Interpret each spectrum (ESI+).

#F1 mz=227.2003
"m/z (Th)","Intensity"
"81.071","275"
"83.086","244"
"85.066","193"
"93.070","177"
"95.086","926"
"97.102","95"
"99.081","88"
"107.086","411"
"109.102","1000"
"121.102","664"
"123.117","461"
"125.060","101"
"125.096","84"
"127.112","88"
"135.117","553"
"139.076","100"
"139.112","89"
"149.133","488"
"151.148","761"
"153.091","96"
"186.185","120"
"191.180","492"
Fragment formulas: 151.148 C11H19+, 121.102 C9H13+, 109.102 C8H13+, 95.086 C7H11+. C14H27O2+; most likely C14H26O2 as [M+H]+. No structure assigned. Confidence 0.98. Retention time: 5.4 min.

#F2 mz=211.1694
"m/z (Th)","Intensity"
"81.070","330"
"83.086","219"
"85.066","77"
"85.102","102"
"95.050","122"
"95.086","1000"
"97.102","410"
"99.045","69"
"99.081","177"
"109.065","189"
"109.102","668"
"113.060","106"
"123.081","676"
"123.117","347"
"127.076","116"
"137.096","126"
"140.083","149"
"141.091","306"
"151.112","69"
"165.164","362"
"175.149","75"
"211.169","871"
C13H23O2+; most likely C13H22O2 as [M+H]+. No structure assigned. Confidence 0.99. Retention time: 5.8 min.

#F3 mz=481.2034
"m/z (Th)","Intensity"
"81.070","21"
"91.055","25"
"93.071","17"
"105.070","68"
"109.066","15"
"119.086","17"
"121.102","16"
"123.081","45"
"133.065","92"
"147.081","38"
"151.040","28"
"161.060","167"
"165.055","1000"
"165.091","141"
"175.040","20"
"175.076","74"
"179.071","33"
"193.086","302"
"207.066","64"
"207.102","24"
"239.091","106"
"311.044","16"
Unknown. Retention time: 5.7 min.

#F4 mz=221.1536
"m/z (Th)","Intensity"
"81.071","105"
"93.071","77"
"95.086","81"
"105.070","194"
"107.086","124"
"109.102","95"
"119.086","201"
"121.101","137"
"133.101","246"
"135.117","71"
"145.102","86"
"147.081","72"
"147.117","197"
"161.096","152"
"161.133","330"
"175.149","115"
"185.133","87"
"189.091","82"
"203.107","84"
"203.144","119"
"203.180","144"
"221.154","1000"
Fragment formulas: 161.133 C12H17+, 147.117 C11H15+, 133.101 C10H13+, 119.086 C9H11+. The ion is C14H21O2+. Confidence 1.00. Retention time: 5.4 min.

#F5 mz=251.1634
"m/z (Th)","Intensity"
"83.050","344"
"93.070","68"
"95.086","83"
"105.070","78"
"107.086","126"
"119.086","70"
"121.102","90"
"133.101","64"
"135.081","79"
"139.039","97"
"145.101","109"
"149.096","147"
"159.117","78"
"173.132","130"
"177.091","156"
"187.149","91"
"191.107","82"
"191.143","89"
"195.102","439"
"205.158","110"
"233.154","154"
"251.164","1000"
C15H23O3+; most likely C15H22O3 as [M+H]+. No structure assigned. Confidence 0.95. Retention time: 5.4 min.

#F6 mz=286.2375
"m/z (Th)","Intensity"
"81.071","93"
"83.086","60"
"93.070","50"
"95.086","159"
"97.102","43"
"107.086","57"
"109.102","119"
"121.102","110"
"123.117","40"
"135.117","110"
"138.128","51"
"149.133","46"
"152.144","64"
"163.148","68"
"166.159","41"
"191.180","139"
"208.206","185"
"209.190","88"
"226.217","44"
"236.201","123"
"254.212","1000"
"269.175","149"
Main product ions: 254.212 C15H28NO2+, 208.206 C14H26N+, 95.086 C7H11+. C16H32NO3+; most likely C16H31NO3 as [M+H]+. No structure assigned. Confidence 0.99. Retention time: 5.6 min.

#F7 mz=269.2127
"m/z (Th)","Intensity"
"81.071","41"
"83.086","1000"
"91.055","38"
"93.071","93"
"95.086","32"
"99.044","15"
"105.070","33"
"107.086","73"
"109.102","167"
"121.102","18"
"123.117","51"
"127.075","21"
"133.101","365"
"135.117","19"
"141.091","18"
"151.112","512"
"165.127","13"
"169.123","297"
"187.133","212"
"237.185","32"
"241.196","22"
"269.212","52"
The ion is C16H29O3+. Confidence 0.99. Retention time: 5.7 min.

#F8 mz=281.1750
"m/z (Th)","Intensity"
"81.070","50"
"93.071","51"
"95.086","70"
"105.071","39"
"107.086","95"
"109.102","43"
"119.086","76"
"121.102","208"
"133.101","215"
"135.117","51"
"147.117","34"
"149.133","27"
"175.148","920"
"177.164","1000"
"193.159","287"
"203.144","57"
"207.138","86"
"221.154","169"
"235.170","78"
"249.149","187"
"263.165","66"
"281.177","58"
The ion is C16H25O4+. Confidence 1.00. Retention time: 5.5 min.

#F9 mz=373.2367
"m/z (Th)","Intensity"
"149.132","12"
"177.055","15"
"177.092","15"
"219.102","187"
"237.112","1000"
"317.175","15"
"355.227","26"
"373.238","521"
The ion is C23H33O4+. Confidence 1.00. Retention time: 5.2 min.

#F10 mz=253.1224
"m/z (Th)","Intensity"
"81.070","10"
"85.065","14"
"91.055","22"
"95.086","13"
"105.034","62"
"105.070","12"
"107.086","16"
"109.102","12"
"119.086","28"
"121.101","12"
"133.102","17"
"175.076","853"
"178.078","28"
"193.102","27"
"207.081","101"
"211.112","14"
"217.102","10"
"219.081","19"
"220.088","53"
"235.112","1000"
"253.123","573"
C17H17O2+; most likely C17H16O2 as [M+H]+. No structure assigned. Confidence 0.99. Retention time: 5.5 min.

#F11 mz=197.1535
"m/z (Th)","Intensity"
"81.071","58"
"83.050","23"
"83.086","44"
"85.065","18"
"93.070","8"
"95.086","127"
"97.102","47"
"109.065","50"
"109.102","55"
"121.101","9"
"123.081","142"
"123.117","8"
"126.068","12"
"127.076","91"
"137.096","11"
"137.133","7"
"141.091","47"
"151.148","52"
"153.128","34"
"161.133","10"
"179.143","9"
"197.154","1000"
The ion is C12H21O2+. Confidence 1.00. Retention time: 5.3 min.

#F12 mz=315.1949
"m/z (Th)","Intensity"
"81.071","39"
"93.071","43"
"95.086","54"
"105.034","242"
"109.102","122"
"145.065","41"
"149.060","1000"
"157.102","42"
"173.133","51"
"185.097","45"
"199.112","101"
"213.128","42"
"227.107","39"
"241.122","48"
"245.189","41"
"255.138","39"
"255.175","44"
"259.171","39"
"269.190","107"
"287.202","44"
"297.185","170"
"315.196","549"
Assigned ions: 297.185 C20H25O2+, 149.060 C9H9O2+, 105.034 C7H5O+. The ion is C20H27O3+. Confidence 1.00. Retention time: 5.6 min.

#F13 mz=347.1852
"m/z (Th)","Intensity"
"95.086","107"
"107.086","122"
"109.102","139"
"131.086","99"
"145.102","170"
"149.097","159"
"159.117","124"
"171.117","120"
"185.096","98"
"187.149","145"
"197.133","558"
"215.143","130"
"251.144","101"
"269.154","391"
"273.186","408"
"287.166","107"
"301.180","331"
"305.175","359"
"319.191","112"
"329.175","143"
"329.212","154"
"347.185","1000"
Peaks explained: 305.175 C18H25O4+, 301.180 C19H25O3+, 273.186 C18H25O2+, 269.154 C18H21O2+, 197.133 C15H17+, 145.102 C11H13+. The ion is C20H27O5+. Confidence 1.00. Retention time: 5.5 min.

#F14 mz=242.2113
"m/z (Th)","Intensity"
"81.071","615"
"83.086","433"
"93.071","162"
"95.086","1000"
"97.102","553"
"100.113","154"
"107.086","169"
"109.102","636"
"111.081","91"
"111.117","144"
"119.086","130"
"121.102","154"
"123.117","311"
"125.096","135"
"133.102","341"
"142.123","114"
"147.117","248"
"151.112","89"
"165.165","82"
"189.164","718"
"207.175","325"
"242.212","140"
Main product ions: 189.164 C14H21+, 109.102 C8H13+, 95.086 C7H11+, 81.071 C6H9+. The ion is C14H28NO2+. Confidence 1.00. Retention time: 5.4 min.

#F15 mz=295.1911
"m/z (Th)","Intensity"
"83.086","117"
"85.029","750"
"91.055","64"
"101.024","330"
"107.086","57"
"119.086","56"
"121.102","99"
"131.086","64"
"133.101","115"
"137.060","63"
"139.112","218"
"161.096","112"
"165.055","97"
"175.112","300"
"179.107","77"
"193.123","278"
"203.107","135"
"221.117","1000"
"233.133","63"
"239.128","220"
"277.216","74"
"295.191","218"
Fragment formulas: 221.117 C13H17O3+, 175.112 C12H15O+, 101.024 C4H5O3+, 85.029 C4H5O2+. C17H27O4+; most likely C17H26O4 as [M+H]+. No structure assigned. Confidence 0.86. Retention time: 5.3 min.

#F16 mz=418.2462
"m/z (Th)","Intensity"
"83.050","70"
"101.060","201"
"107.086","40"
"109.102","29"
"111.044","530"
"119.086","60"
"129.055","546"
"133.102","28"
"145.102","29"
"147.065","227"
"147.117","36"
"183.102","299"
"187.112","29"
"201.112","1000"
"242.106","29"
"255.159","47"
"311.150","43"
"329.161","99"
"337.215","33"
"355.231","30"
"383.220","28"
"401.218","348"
Main product ions: 401.218 C20H33O8+, 201.112 C10H17O4+, 183.102 C10H15O3+, 147.065 C6H11O4+, 129.055 C6H9O3+, 111.044 C6H7O2+. The ion is C20H36NO8+. Confidence 1.00. Retention time: 5.4 min.

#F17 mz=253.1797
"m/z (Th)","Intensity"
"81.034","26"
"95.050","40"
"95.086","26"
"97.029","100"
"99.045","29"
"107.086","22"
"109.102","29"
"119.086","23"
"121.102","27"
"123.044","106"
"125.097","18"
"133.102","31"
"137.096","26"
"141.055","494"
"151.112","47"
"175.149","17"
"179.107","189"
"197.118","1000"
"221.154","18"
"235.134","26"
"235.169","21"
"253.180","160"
C15H25O3+; most likely C15H24O3 as [M+H]+. No structure assigned. Confidence 0.95. Retention time: 5.7 min.

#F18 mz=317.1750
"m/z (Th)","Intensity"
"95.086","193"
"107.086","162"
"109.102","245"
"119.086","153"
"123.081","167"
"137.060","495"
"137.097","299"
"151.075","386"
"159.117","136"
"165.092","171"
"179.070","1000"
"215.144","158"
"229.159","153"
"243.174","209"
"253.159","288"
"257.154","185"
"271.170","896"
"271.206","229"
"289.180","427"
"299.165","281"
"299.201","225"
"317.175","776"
The ion is C19H25O4+. Confidence 0.99. Retention time: 5.4 min.

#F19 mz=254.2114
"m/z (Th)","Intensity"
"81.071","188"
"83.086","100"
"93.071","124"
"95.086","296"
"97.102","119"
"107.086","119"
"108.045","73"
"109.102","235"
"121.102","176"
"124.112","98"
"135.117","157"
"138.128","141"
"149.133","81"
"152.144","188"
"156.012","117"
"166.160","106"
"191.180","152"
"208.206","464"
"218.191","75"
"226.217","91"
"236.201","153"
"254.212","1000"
Fragments: 208.206 C14H26N+, 152.144 C10H18N+, 121.102 C9H13+, 109.102 C8H13+, 95.086 C7H11+, 81.071 C6H9+. The ion is C15H28NO2+. Confidence 0.99. Retention time: 5.6 min.

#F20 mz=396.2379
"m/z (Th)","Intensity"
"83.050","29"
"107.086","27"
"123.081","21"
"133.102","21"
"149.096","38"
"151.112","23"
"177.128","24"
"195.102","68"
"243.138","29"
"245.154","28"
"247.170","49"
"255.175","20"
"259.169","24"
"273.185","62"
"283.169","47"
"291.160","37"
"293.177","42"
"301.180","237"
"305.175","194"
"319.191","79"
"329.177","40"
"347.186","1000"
Fragment formulas: 347.186 C20H27O5+, 305.175 C18H25O4+, 301.180 C19H25O3+. C21H34NO6+; most likely C21H30O6 as [M+NH4]+. No structure assigned. Confidence 0.97. Retention time: 5.5 min.

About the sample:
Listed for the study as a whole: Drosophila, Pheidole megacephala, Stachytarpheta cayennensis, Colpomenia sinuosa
MS platform: Q Exactive
Preparation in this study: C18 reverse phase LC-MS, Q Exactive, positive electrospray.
Run details: latitude and longitude as deposited: 21.59 N, 157.96 W; material: seawater dissolved organic matter; extract: methanol (100%); method: C18 reverse phase, positive mode, Q Exactive
Data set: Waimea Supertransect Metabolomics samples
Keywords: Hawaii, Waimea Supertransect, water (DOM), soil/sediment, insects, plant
